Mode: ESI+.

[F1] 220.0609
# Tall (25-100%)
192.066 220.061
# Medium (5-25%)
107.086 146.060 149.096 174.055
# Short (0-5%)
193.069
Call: Likely formula C11H9NO4 ([M+H]+, ion C11H10NO4+). Confidence 0.98. It comes off at 1.9 min.
Annotated peaks: 220.061 precursor; 192.066 C10H10NO3+ (CO lost); 174.055 C10H8NO2+ (CH2O2 lost); 146.060 C9H8NO+ (C2H2O3 lost)
Chance of each structure for C11H9NO4 [M+H]+: 4-hydroxy-8-methoxyquinoline-2-carboxylic acid, COc1cccc2c(O)cc(C(=O)O)nc12 0.21; 3-hydroxy-1-methyl-4-oxoquinoline-2-carboxylic acid, Cn1c(C(=O)O)c(O)c(=O)c2ccccc21 0.03; other 0.76

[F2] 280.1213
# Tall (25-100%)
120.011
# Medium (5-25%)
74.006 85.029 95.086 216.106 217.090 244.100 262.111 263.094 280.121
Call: Likely formula C11H21NO5S ([M+H]+, ion C11H22NO5S+). Confidence 0.99. It comes off at 1.9 min.
Annotated peaks: 280.121 precursor; 263.094 C11H19O5S+ (NH3 lost); 262.111 C11H20NO4S+ (H2O lost); 244.100 C11H18NO3S+ (2 H2O lost); 217.090 C10H17O3S+ (CH5NO2 lost); 216.106 C10H18NO2S+ (CH2O2 + H2O lost); 120.011 C3H6NO2S+; 95.086 C7H11+; 85.029 C4H5O2+; 74.006 C2H4NS+
Chance of each structure for C11H21NO5S [M+H]+: CCCCCC(O)C(SCC(N)C(=O)O)C(=O)O (in silico) 0.15; other 0.85

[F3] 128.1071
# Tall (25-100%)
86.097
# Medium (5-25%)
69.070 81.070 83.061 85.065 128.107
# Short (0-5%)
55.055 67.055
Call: Ion formula C7H14NO+; adduct and structure open. Confidence 1.00. It comes off at 1.9 min.
Annotated peaks: 128.107 precursor; 86.097 C5H12N+ (C2H2O lost); 85.065 C5H9O+ (C2H5N lost); 81.070 C6H9+ (CH5NO lost); 69.070 C5H9+ (C2H5NO lost); 67.055 C5H7+ (C2H7NO lost); 55.055 C4H7+ (C3H7NO lost)
Chance of each structure: 3-Amino-5-methylhexanoic acid, CC(C)CC(N)CC(=O)O as [M+H-H2O]+ 0.24; 4-butylazetidin-2-one, CCCCC1CC(=O)N1 as [M+H]+ 0.05; 3-Amino-4-methylhexanoic acid, CCC(C)C(N)CC(=O)O as [M+H-H2O]+ 0.04; 4-(2-methylpropyl)azetidin-2-one, CC(C)CC1CC(=O)N1 as [M+H]+ 0.03; other 0.64

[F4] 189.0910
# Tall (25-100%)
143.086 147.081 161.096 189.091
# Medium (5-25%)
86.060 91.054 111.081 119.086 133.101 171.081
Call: Ion formula C12H13O2+; adduct and structure open. Confidence 1.00. It comes off at 2.0 min.
Annotated peaks: 189.091 precursor; 171.081 C12H11O+ (H2O lost); 161.096 C11H13O+ (CO lost); 147.081 C10H11O+ (C2H2O lost); 143.086 C11H11+ (CH2O2 lost); 133.101 C10H13+ (C2O2 lost); 119.086 C9H11+ (C3H2O2 lost); 91.054 C7H7+ (C5H6O2 lost)

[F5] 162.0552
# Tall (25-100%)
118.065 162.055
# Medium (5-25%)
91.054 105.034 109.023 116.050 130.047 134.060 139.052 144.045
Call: C9H7NO2, [M+H]+: Indole-3-carboxylic acid or an isomer (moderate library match). O=C(O)c1c[nH]c2ccccc12. It comes off at 2.0 min.
Annotated peaks: 162.055 precursor; 144.045 C9H6NO+ (H2O lost); 134.060 C8H8NO+ (CO lost); 118.065 C8H8N+ (CO2 lost); 116.050 C8H6N+ (CH2O2 lost); 91.054 C7H7+ (C2HNO2 lost)

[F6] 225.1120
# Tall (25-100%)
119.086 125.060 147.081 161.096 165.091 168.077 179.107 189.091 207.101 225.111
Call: Ion formula C12H17O4+; adduct and structure open. Confidence 1.00. It comes off at 2.0 min.
Annotated peaks: 225.111 precursor; 207.101 C12H15O3+ (H2O lost); 189.091 C12H13O2+ (2 H2O lost); 179.107 C11H15O2+ (CH2O2 lost); 165.091 C10H13O2+ (C2H4O2 lost); 161.096 C11H13O+ (CH2O2 + H2O lost); 147.081 C10H11O+ (C2H6O3 lost); 125.060 C7H9O2+; 119.086 C9H11+

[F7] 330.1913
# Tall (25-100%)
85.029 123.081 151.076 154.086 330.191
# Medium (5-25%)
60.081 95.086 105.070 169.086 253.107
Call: [M+H]+ of CAR 9:2;O2, C16H27NO6 (rule-based lipid annotation). Only the carbons, unsaturation and extra oxygens of the chain are known. It comes off at 2.0 min.
Annotated peaks: 330.191 precursor; 253.107 C13H17O5+ (C3H11NO lost); 169.086 C9H13O3+; 154.086 C8H12NO2+; 151.076 C9H11O2+; 123.081 C8H11O+; 105.070 C8H9+; 95.086 C7H11+; 85.029 C4H5O2+; 60.081 C3H10N+

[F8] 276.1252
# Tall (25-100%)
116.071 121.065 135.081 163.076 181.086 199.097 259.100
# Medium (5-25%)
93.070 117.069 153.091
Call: Ion formula C12H22NO4S+; adduct and structure open. Confidence 0.99. It comes off at 2.0 min.
Annotated peaks: 259.100 C12H19O4S+ (NH3 lost); 199.097 C10H15O4+ (C2H7NS lost); 181.086 C10H13O3+ (C2H9NOS lost); 163.076 C10H11O2+; 153.091 C9H13O2+; 135.081 C9H11O+; 121.065 C8H9O+; 117.069 C9H9+; 93.070 C7H9+

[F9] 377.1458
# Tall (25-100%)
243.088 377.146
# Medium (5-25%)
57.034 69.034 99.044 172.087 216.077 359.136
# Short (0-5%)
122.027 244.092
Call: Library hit: Riboflavin; C17H20N4O6; [M+H]+; Cc1cc2nc3c(O)nc(=O)nc-3n(CC(O)C(O)C(O)CO)c2cc1C. It comes off at 2.0 min.
Annotated peaks: 377.146 precursor; 359.136 C17H19N4O5+ (H2O lost); 216.077 C11H10N3O2+; 172.087 C10H10N3+; 99.044 C5H7O2+; 69.034 C4H5O+; 57.034 C3H5O+

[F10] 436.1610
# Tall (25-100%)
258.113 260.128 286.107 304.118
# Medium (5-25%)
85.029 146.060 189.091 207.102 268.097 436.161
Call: Ion formula C21H26NO9+; adduct and structure open. Confidence 0.94. It comes off at 2.0 min.
Annotated peaks: 436.161 precursor; 304.118 C16H18NO5+; 286.107 C16H16NO4+; 268.097 C16H14NO3+; 260.128 C15H18NO3+; 258.113 C15H16NO3+; 207.102 C12H15O3+; 189.091 C12H13O2+; 146.060 C9H8NO+; 85.029 C4H5O2+

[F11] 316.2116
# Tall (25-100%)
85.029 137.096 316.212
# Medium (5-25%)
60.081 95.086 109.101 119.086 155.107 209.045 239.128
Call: Fragments are those of a acylcarnitine. Mass fits CAR 9:1;O, C16H29NO5, as [M+H]+. The places of the oxygens and of any double bond are not determined. It comes off at 2.1 min.
Annotated peaks: 316.212 precursor; 239.128 C13H19O4+ (C3H11NO lost); 155.107 C9H15O2+; 137.096 C9H13O+; 119.086 C9H11+; 109.101 C8H13+; 95.086 C7H11+; 85.029 C4H5O2+; 60.081 C3H10N+

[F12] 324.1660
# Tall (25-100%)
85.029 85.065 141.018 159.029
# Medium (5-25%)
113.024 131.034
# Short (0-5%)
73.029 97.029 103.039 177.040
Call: Likely formula C13H22O8 ([M+NH4]+, ion C13H26NO8+). Confidence 0.99. It comes off at 2.1 min.
Annotated peaks: 177.040 C6H9O6+; 159.029 C6H7O5+; 141.018 C6H5O4+; 131.034 C5H7O4+; 113.024 C5H5O3+; 103.039 C4H7O3+; 97.029 C5H5O2+; 85.065 C5H9O+; 85.029 C4H5O2+; 73.029 C3H5O2+

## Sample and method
Sample origin: Homo sapiens
Instrument: Q Exactive
Preparation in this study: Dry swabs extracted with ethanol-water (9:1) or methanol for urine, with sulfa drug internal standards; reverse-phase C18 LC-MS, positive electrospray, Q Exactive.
Method: C18 positive ESI, Q Exactive
Material: urine
Clinical group: healthy
Extract: methanol
Study: Amerindians UrbanizationGradient
Keywords: feces, urine, skin, urban
Accession: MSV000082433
